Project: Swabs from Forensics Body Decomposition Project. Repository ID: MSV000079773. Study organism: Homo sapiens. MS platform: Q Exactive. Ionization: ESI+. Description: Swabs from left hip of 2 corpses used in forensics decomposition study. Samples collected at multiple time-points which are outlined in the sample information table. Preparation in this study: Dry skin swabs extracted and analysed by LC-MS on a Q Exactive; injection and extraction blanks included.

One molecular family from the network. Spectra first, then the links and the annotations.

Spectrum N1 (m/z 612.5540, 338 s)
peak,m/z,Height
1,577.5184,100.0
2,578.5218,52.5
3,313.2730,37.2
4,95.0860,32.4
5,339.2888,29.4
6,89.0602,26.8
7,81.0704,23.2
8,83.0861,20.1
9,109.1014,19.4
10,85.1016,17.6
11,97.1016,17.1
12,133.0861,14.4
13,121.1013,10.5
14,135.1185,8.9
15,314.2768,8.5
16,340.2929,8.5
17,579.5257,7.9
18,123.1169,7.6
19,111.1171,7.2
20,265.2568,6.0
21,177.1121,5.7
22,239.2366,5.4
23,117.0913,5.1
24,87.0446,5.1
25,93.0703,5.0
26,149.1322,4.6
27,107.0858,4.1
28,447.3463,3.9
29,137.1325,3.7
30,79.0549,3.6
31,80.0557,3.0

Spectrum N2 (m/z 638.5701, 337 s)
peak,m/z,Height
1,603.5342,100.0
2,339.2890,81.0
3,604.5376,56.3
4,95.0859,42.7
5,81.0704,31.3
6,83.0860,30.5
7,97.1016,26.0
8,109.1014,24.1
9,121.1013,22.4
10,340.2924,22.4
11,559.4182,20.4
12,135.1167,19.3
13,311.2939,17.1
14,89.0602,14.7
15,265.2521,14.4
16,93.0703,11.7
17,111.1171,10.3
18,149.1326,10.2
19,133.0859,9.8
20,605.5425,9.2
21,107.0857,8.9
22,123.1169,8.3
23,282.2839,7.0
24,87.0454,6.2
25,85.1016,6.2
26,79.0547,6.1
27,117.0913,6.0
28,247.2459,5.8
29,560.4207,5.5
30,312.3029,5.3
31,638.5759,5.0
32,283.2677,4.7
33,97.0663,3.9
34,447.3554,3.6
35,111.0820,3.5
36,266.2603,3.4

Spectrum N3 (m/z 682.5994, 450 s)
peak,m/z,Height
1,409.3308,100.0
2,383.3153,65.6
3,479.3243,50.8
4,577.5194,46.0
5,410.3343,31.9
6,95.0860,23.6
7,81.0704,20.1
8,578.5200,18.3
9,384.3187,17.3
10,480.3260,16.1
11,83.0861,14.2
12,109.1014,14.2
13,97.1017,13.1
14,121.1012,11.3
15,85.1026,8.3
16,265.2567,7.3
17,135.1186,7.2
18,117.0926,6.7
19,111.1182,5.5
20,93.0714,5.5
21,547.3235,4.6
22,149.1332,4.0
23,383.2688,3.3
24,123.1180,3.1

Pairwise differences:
N2 - N1: 26.0162 (+C2H2)
N3 - N1: 70.0454 (+C4H6O)

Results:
N2: DG 18:1_18:1, C39H72O5, [M+NH4]+; diacylglycerol by its class-specific fragments. Double-bond positions are not determined.
N1: diacylglycerol; DG 16:0_18:1; C37H70O5; [M+NH4]+.
N3: C41H80NO6+; most likely C41H76O6 as [M+NH4]+. No structure assigned. Confidence 1.00.
